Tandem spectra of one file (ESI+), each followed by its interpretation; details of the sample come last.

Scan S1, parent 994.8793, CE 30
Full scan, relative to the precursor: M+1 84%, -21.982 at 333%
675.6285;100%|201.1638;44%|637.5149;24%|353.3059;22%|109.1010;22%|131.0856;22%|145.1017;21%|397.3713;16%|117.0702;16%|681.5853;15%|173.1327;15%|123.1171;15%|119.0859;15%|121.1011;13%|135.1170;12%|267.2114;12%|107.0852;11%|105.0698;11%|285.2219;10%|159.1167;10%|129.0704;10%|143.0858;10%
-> Composition C64H116NO6+; not identified further. Likely class: Glycerolipids. Estimated probability 1.00. Eluted at 1287 s.
Peak formulas, by exact mass: 675.6285 C44H83O4+; 353.3059 C25H39N+•; 201.1638 C15H21+; 173.1327 C13H17+; 159.1167 C12H15+; 145.1017 C11H13+; 143.0858 C11H11+; 135.1170 C10H15+; 131.0856 C10H11+; 129.0704 C10H9+; 123.1171 C9H15+; 121.1011 C9H13+; 119.0859 C9H11+; 117.0702 C9H9+; 109.1010 C8H13+; 107.0852 C8H11+; 105.0698 C8H9+

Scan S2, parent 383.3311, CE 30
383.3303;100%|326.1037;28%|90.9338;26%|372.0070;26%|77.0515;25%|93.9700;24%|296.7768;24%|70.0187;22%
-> Unassigned. Eluted at 1279 s.

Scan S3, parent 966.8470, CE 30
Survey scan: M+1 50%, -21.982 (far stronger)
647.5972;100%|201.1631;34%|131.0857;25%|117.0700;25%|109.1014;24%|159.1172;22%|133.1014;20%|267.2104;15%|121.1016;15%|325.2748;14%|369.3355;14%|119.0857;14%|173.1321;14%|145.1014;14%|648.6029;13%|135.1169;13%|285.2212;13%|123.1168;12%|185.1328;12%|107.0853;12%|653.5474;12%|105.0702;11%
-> C62H112NO6+; most likely C62H108O6 as [M+NH4]+. No structure assigned. Estimated probability 0.99. Eluted at 1277 s.
Peak formulas, by exact mass: 653.5474 C43H73O4+; 647.5972 C42H79O4+; 369.3355 C23H45O3+; 325.2748 C23H35N+•; 285.2212 C20H29O+; 267.2104 C20H27+; 201.1631 C15H21+; 185.1328 C14H17+; 173.1321 C13H17+; 159.1172 C12H15+; 145.1014 C11H13+; 135.1169 C10H15+; 133.1014 C10H13+; 131.0857 C10H11+; 123.1168 C9H15+; 121.1016 C9H13+; 119.0857 C9H11+; 117.0700 C9H9+; 109.1014 C8H13+; 107.0853 C8H11+; 105.0702 C8H9+

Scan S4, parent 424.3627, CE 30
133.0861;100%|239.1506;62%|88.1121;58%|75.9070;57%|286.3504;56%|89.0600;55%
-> Composition C22H50NO6+; not identified further. Likely class: Organooxygen compounds. Estimated probability 0.99. Eluted at 1284 s.

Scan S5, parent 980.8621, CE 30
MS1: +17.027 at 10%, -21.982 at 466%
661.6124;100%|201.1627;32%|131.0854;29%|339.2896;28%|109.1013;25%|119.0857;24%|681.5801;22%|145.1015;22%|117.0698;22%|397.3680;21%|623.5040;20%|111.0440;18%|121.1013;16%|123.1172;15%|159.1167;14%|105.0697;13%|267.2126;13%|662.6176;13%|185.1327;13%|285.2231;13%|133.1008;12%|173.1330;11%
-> Best ion formula, uncertain: C63H114NO6+. Eluted at 1280 s.
Peak formulas, by exact mass: 681.5801 C45H77O4+; 661.6124 C43H81O4+; 339.2896 C21H39O3+; 201.1627 C15H21+; 185.1327 C14H17+; 173.1330 C13H17+; 159.1167 C12H15+; 145.1015 C11H13+; 133.1008 C10H13+; 131.0854 C10H11+; 123.1172 C9H15+; 121.1013 C9H13+; 119.0857 C9H11+; 117.0698 C9H9+; 111.0440 C6H7O2+; 109.1013 C8H13+; 105.0697 C8H9+

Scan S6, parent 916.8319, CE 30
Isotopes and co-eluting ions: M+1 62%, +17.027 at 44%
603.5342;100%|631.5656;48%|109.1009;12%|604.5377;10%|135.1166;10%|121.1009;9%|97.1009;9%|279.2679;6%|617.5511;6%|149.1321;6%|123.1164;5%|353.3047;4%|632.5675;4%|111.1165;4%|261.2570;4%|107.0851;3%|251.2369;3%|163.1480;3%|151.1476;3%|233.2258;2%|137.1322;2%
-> [M+NH4]+ of TG 55:3, C58H106O6 (rule-based lipid annotation). Eluted at 1284 s.
Peak formulas, by exact mass: 631.5656 C41H75O4+; 603.5342 C39H71O4+; 353.3047 C22H41O3+; 279.2679 C19H35O+; 149.1321 C11H17+; 135.1166 C10H15+; 123.1164 C9H15+; 121.1009 C9H13+; 109.1009 C8H13+; 97.1009 C7H13+

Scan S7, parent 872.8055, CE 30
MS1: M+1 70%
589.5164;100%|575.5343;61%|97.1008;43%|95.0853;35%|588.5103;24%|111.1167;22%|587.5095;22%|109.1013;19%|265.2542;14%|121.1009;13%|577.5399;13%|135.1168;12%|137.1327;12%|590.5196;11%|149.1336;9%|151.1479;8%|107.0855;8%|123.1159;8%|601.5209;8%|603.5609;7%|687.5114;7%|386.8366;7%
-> C56H106NO5+; most likely C56H102O5 as [M+NH4]+. No structure assigned. Likely class: Glycerolipids. Estimated probability 0.95. Eluted at 1282 s.
Peak formulas, by exact mass: 589.5164 C38H69O4+; 588.5103 C38H68O4+•; 151.1479 C11H19+; 137.1327 C10H17+; 135.1168 C10H15+; 123.1159 C9H15+; 121.1009 C9H13+; 111.1167 C8H15+; 109.1013 C8H13+; 107.0855 C8H11+; 97.1008 C7H13+; 95.0853 C7H11+

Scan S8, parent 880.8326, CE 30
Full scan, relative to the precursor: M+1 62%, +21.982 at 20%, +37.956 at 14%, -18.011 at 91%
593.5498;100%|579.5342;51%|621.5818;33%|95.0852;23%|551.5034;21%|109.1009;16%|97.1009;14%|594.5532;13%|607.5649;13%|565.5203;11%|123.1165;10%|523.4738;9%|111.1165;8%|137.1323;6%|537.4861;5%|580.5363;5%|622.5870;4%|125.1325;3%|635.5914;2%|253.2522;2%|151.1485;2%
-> Level 3: TG 52:0 | C55H106O6 | [M+NH4]+. Eluted at 1289 s.
Peak formulas, by exact mass: 621.5818 C40H77O4+; 607.5649 C39H75O4+; 593.5498 C38H73O4+; 579.5342 C37H71O4+; 551.5034 C35H67O4+; 537.4861 C34H65O4+; 137.1323 C10H17+; 123.1165 C9H15+; 111.1165 C8H15+; 109.1009 C8H13+; 97.1009 C7H13+; 95.0852 C7H11+

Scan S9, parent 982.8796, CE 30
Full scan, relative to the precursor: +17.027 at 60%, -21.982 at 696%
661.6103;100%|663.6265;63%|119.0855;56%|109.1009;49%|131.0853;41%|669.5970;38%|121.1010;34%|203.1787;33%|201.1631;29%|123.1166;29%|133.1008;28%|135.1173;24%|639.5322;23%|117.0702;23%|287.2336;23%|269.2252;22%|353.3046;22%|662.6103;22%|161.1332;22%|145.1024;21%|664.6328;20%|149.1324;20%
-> C63H116NO6+; most likely C63H112O6 as [M+NH4]+. No structure assigned. Likely class: Glycerolipids. Estimated probability 0.98. Eluted at 1289 s.
Peak formulas, by exact mass: 663.6265 C43H83O4+; 661.6103 C43H81O4+; 639.5322 C42H71O4+; 353.3046 C22H41O3+; 269.2252 C20H29+; 203.1787 C15H23+; 201.1631 C15H21+; 149.1324 C11H17+; 135.1173 C10H15+; 133.1008 C10H13+; 131.0853 C10H11+; 123.1166 C9H15+; 121.1010 C9H13+; 119.0855 C9H11+; 117.0702 C9H9+; 109.1009 C8H13+

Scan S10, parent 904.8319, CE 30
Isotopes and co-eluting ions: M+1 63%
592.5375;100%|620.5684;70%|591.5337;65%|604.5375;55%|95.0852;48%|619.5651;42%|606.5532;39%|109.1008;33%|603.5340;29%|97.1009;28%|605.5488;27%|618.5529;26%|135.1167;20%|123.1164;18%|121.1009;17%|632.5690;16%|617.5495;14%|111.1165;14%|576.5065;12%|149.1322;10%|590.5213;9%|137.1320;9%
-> [M+NH4]+ of TG 54:2, C57H106O6 (rule-based lipid annotation). Eluted at 1284 s.
Peak formulas, by exact mass: 619.5651 C40H75O4+; 617.5495 C40H73O4+; 605.5488 C39H73O4+; 603.5340 C39H71O4+; 591.5337 C38H71O4+; 149.1322 C11H17+; 137.1320 C10H17+; 135.1167 C10H15+; 123.1164 C9H15+; 121.1009 C9H13+; 111.1165 C8H15+; 109.1008 C8H13+; 97.1009 C7H13+; 95.0852 C7H11+

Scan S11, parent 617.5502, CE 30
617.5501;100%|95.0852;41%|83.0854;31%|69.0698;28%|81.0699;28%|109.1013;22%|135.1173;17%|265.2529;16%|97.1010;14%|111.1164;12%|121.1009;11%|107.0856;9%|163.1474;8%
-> Composition C40H73O4+; not identified further. Estimated probability 0.99. Eluted at 1276 s.
Peak formulas, by exact mass: 617.5501 C40H73O4+ precursor; 265.2529 C18H33O+; 163.1474 C12H19+; 135.1173 C10H15+; 121.1009 C9H13+; 111.1164 C8H15+; 109.1013 C8H13+; 107.0856 C8H11+; 97.1010 C7H13+; 95.0852 C7H11+; 83.0854 C6H11+; 81.0699 C6H9+; 69.0698 C5H9+

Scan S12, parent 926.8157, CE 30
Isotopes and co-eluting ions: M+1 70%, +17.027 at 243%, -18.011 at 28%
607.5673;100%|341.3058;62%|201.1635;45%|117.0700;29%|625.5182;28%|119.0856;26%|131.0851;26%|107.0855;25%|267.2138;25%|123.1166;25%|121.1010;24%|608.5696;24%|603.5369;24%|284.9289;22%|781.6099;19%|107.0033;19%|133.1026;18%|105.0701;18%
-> Composition C59H108NO6+; not identified further. Likely class: Glycerolipids. Estimated probability 0.97. Eluted at 1272 s.
Peak formulas, by exact mass: 625.5182 C41H69O4+; 607.5673 C42H73NO+•; 201.1635 C15H21+; 131.0851 C10H11+; 123.1166 C9H15+; 121.1010 C9H13+; 119.0856 C9H11+; 117.0700 C9H9+; 107.0855 C8H11+; 105.0701 C8H9+

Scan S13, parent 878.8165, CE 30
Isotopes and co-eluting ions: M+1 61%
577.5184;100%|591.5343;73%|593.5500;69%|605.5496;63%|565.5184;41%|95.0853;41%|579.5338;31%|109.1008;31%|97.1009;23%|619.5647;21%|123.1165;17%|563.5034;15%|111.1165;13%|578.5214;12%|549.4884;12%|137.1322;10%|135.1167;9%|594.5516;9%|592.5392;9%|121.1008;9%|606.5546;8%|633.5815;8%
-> Lipid: TG 52:1 (C55H104O6, [M+NH4]+). Eluted at 1284 s.
Peak formulas, by exact mass: 633.5815 C41H77O4+; 619.5647 C40H75O4+; 605.5496 C39H73O4+; 593.5500 C38H73O4+; 591.5343 C38H71O4+; 579.5338 C37H71O4+; 577.5184 C37H69O4+; 565.5184 C36H69O4+; 563.5034 C36H67O4+; 137.1322 C10H17+; 135.1167 C10H15+; 123.1165 C9H15+; 121.1008 C9H13+; 111.1165 C8H15+; 109.1008 C8H13+; 97.1009 C7H13+; 95.0853 C7H11+

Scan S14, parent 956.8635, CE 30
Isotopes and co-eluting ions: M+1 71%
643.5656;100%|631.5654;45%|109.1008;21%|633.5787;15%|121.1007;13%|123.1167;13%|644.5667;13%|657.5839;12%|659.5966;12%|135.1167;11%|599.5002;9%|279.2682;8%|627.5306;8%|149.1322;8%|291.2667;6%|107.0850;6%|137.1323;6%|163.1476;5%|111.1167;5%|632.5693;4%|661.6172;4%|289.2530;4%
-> triacylglycerol; TG 58:4; C61H110O6; [M+NH4]+. Eluted at 1283 s.
Peak formulas, by exact mass: 659.5966 C43H79O4+; 643.5656 C42H75O4+; 633.5787 C41H77O4+; 631.5654 C41H75O4+; 291.2667 C20H35O+; 279.2682 C19H35O+; 163.1476 C12H19+; 149.1322 C11H17+; 137.1323 C10H17+; 135.1167 C10H15+; 123.1167 C9H15+; 121.1007 C9H13+; 111.1167 C8H15+; 109.1008 C8H13+; 107.0850 C8H11+

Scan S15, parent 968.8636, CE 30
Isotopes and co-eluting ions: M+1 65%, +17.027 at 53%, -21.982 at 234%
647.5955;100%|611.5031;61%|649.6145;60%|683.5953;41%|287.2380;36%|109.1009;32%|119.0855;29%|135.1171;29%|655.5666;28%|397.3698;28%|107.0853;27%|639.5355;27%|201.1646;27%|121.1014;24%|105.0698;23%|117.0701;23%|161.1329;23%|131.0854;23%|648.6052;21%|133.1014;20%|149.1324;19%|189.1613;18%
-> Composition C62H114NO6+; not identified further. Likely class: Glycerolipids. Estimated probability 0.99. Eluted at 1283 s.
Peak formulas, by exact mass: 683.5953 C45H79O4+; 649.6145 C45H79NO+•; 648.6052 C45H78NO+; 647.5955 C42H79O4+; 611.5031 C40H67O4+; 397.3698 C28H47N+•; 161.1329 C12H17+; 149.1324 C11H17+; 135.1171 C10H15+; 133.1014 C10H13+; 131.0854 C10H11+; 121.1014 C9H13+; 119.0855 C9H11+; 117.0701 C9H9+; 109.1009 C8H13+; 107.0853 C8H11+; 105.0698 C8H9+

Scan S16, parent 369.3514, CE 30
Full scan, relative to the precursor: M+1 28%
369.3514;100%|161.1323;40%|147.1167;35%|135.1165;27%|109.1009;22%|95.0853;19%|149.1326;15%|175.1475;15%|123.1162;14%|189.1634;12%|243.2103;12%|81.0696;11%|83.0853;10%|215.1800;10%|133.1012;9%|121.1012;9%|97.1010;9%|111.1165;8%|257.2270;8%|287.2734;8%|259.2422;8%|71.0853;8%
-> Composition C27H45+; not identified further. Likely class: Steroids and steroid derivatives. Estimated probability 1.00. Eluted at 1287 s.
Peak formulas, by exact mass: 369.3514 C27H45+ precursor; 287.2734 C21H35+ (C6H10 lost); 259.2422 C19H31+ (C8H14 lost); 243.2103 C18H27+ (C9H18 lost); 189.1634 C14H21+ (C13H24 lost); 175.1475 C13H19+ (C14H26 lost); 161.1323 C12H17+; 149.1326 C11H17+; 147.1167 C11H15+; 135.1165 C10H15+; 133.1012 C10H13+; 123.1162 C9H15+; 121.1012 C9H13+; 111.1165 C8H15+; 109.1009 C8H13+; 97.1010 C7H13+; 95.0853 C7H11+; 83.0853 C6H11+; 81.0696 C6H9+; 71.0853 C5H11+

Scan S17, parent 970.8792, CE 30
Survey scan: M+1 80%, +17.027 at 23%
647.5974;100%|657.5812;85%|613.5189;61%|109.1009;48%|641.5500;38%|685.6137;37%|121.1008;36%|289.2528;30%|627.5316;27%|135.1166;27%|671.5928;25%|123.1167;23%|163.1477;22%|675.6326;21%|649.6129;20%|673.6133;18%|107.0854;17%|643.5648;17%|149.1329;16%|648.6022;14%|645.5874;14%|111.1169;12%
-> triacylglycerol; TG 59:4; C62H112O6; [M+NH4]+. Sum composition; the individual chains are not resolved. Eluted at 1289 s.
Peak formulas, by exact mass: 673.6133 C44H81O4+; 657.5812 C43H77O4+; 649.6129 C42H81O4+; 647.5974 C42H79O4+; 643.5648 C42H75O4+; 641.5500 C42H73O4+; 627.5316 C41H71O4+; 613.5189 C40H69O4+; 289.2528 C20H33O+; 163.1477 C12H19+; 149.1329 C11H17+; 135.1166 C10H15+; 123.1167 C9H15+; 121.1008 C9H13+; 111.1169 C8H15+; 109.1009 C8H13+; 107.0854 C8H11+

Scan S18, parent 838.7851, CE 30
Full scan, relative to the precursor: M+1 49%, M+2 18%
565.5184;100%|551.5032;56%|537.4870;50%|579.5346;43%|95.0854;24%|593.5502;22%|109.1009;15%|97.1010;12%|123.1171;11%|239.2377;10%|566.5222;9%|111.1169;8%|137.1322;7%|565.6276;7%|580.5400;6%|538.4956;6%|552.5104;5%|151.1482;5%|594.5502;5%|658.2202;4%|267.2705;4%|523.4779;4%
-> triacylglycerol; TG 49:0; C52H100O6; [M+NH4]+. Eluted at 1277 s.
Peak formulas, by exact mass: 593.5502 C38H73O4+; 579.5346 C37H71O4+; 565.6276 C39H81O+; 565.5184 C36H69O4+; 551.5032 C35H67O4+; 537.4870 C34H65O4+; 151.1482 C11H19+; 137.1322 C10H17+; 123.1171 C9H15+; 111.1169 C8H15+; 109.1009 C8H13+; 97.1010 C7H13+; 95.0854 C7H11+

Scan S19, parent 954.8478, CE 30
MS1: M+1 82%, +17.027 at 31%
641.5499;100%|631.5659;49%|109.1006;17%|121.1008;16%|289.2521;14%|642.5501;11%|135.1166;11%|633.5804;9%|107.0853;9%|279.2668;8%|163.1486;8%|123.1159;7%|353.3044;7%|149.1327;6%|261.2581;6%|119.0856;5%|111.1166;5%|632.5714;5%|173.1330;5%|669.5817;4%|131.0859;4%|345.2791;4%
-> Level 3: TG 58:5 | C61H108O6 | [M+NH4]+. Eluted at 1277 s.
Peak formulas, by exact mass: 669.5817 C44H77O4+; 641.5499 C42H73O4+; 633.5804 C41H77O4+; 631.5659 C41H75O4+; 353.3044 C22H41O3+; 289.2521 C20H33O+; 279.2668 C19H35O+; 261.2581 C19H33+; 173.1330 C13H17+; 163.1486 C12H19+; 149.1327 C11H17+; 135.1166 C10H15+; 131.0859 C10H11+; 123.1159 C9H15+; 121.1008 C9H13+; 119.0856 C9H11+; 111.1166 C8H15+; 109.1006 C8H13+; 107.0853 C8H11+

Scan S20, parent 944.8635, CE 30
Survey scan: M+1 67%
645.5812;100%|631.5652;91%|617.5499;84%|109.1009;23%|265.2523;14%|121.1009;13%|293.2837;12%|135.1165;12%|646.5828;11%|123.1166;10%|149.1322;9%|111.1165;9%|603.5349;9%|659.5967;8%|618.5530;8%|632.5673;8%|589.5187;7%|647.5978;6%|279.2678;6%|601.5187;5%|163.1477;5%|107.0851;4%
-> triacylglycerol; TG 57:3; C60H110O6; [M+NH4]+. Eluted at 1284 s.
Peak formulas, by exact mass: 659.5967 C43H79O4+; 647.5978 C42H79O4+; 645.5812 C42H77O4+; 631.5652 C41H75O4+; 617.5499 C40H73O4+; 603.5349 C39H71O4+; 601.5187 C39H69O4+; 589.5187 C38H69O4+; 293.2837 C20H37O+; 279.2678 C19H35O+; 265.2523 C18H33O+; 163.1477 C12H19+; 149.1322 C11H17+; 135.1165 C10H15+; 123.1166 C9H15+; 121.1009 C9H13+; 111.1165 C8H15+; 109.1009 C8H13+; 107.0851 C8H11+

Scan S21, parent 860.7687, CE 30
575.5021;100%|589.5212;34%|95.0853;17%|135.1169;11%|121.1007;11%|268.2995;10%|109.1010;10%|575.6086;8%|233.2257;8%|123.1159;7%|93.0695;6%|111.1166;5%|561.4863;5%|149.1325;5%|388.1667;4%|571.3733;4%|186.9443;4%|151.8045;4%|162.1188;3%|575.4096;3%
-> C54H102NO6+; most likely C54H98O6 as [M+NH4]+. No structure assigned. Likely class: Glycerolipids. Estimated probability 0.92. Eluted at 1287 s.
Peak formulas, by exact mass: 575.5021 C37H67O4+; 561.4863 C36H65O4+; 268.2995 C18H38N+; 233.2257 C17H29+; 149.1325 C11H17+; 135.1169 C10H15+; 123.1159 C9H15+; 121.1007 C9H13+; 111.1166 C8H15+; 109.1010 C8H13+; 95.0853 C7H11+; 93.0695 C7H9+

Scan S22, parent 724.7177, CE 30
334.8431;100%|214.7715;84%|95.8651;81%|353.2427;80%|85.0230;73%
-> Not annotated. Eluted at 1279 s.

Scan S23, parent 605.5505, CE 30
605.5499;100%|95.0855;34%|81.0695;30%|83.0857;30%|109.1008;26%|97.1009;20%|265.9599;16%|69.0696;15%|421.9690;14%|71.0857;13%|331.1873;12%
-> Composition C39H73O4+; not identified further. Estimated probability 0.99. Eluted at 1282 s.
Peak formulas, by exact mass: 605.5499 C39H73O4+ precursor; 109.1008 C8H13+; 97.1009 C7H13+; 95.0855 C7H11+; 83.0857 C6H11+; 81.0695 C6H9+; 71.0857 C5H11+; 69.0696 C5H9+

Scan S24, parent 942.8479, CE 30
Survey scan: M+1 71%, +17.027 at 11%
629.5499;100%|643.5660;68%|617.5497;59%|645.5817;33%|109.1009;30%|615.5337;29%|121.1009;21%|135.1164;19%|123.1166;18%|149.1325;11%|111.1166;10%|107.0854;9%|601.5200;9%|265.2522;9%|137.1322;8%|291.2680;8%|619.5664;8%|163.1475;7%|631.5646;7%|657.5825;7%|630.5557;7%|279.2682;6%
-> Level 3: TG 57:4 | C60H108O6 | [M+NH4]+. Only the total of carbons and double bonds is known. Eluted at 1278 s.
Peak formulas, by exact mass: 645.5817 C42H77O4+; 643.5660 C42H75O4+; 631.5646 C41H75O4+; 629.5499 C41H73O4+; 619.5664 C40H75O4+; 617.5497 C40H73O4+; 615.5337 C40H71O4+; 291.2680 C20H35O+; 279.2682 C19H35O+; 265.2522 C18H33O+; 163.1475 C12H19+; 149.1325 C11H17+; 137.1322 C10H17+; 135.1164 C10H15+; 123.1166 C9H15+; 121.1009 C9H13+; 111.1166 C8H15+; 109.1009 C8H13+; 107.0854 C8H11+

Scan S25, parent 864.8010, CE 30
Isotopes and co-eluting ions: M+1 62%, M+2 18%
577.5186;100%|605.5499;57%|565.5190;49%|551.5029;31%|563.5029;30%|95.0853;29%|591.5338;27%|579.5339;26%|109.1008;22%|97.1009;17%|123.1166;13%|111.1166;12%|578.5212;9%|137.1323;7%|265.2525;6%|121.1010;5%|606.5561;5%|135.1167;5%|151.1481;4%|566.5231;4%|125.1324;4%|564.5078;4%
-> Level 3: TG 51:1 | C54H102O6 | [M+NH4]+. Only the total of carbons and double bonds is known. Eluted at 1273 s.
Peak formulas, by exact mass: 605.5499 C39H73O4+; 591.5338 C38H71O4+; 579.5339 C37H71O4+; 577.5186 C37H69O4+; 565.5190 C36H69O4+; 563.5029 C36H67O4+; 551.5029 C35H67O4+; 265.2525 C18H33O+; 151.1481 C11H19+; 137.1323 C10H17+; 135.1167 C10H15+; 123.1166 C9H15+; 121.1010 C9H13+; 111.1166 C8H15+; 109.1008 C8H13+; 97.1009 C7H13+; 95.0853 C7H11+

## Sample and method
Source: Caenorhabditis elegans
MS platform: Thermo Orbitrap ID-X Tribrid
Study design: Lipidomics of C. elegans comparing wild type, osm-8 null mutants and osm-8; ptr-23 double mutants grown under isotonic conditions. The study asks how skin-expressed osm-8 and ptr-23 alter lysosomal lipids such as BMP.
Run details: genotype: wild type; method: positive mode lipidomics, C18; time: day 1 adult; material: whole worms (day 1 adults); medium: NGM plates with OP50, 51 mM NaCl
Dataset: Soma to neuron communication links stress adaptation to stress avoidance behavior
